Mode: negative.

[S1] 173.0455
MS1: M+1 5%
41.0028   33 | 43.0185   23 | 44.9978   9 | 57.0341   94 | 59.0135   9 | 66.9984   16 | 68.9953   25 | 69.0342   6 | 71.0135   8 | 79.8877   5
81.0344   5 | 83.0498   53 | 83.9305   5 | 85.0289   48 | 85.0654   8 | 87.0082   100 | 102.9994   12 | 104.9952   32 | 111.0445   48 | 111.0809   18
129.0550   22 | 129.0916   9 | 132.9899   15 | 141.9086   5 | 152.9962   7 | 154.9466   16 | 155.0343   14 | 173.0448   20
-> Ion C7H9O5-, likely [M-H]- of C7H10O5; structure open. (p = 0.99). It comes off at 641 s. Collision energy 35.
Structure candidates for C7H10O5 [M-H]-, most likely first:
  2-hydroxy-2-methyl-4-methylidenepentanedioic acid, C=C(CC(C)(O)C(=O)O)C(=O)O, p=21%
  4-hydroxy-2,4-dimethyl-5-oxooxolane-2-carboxylic acid, CC1(O)CC(C)(C(=O)O)OC1=O, p=6%
  5-hydroxy-5-methylhex-2-enedioic acid, CC(O)(CC=CC(=O)O)C(=O)O, p=4%
  other, p=69%
Peak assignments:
  41.0028 = C2HO-
  43.0185 = C2H3O-
  44.9978 = CHO2-
  57.0341 = C3H5O-
  59.0135 = C2H3O2-
  69.0342 = C4H5O-
  71.0135 = C3H3O2-
  81.0344 = C5H5O-
  83.0498 = C5H7O-
  85.0289 = C4H5O2-
  85.0654 = C5H9O-
  87.0082 = C3H3O3-
  111.0445 = C6H7O2-
  129.0550 = C6H9O3-
  155.0343 = C7H7O4-
  173.0448 = precursor

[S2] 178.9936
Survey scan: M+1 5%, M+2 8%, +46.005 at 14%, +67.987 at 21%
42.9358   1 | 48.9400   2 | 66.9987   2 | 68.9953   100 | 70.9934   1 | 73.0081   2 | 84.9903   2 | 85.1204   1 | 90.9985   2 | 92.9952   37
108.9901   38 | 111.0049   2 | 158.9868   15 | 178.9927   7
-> Ion formula C4HF6O-; adduct and structure open. (p = 0.98). It comes off at 641 s. Collision energy 35.
Peak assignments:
  68.9953 = CF3-
  92.9952 = C3F3-
  108.9901 = C3F3O-
  158.9868 = C4F5O-
  178.9927 = precursor

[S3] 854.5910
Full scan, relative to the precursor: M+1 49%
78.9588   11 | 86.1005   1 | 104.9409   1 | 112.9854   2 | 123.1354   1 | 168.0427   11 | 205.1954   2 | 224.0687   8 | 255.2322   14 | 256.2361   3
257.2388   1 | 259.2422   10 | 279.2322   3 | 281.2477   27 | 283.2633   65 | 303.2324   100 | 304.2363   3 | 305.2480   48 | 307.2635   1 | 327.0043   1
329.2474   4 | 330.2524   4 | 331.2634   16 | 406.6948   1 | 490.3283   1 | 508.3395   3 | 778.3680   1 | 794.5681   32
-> phosphatidylcholine; PC 38:4; C46H84NO8P; [M+HCOO]-. It comes off at 642 s. Collision energy 35.
Peak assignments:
  78.9588 = O3P-
  168.0427 = C4H11NO4P-
  224.0687 = C7H15NO5P-
  255.2322 = C16H31O2-
  259.2422 = C19H31-
  281.2477 = C18H33O2-
  283.2633 = C18H35O2-
  331.2634 = C22H35O2-
  794.5681 = C45H81NO8P-

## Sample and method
Organism or sample type: Homo sapiens
MS platform: Thermo Orbitrap Fusion Lumos Tribrid
Method: reversed-phase negative
Clinical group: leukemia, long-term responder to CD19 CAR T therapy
Time: day 28 after CAR T infusion
Treatment: CD19 CAR T cell therapy
Material: bone marrow serum
This injection: outcome: Long-term responders
Dataset: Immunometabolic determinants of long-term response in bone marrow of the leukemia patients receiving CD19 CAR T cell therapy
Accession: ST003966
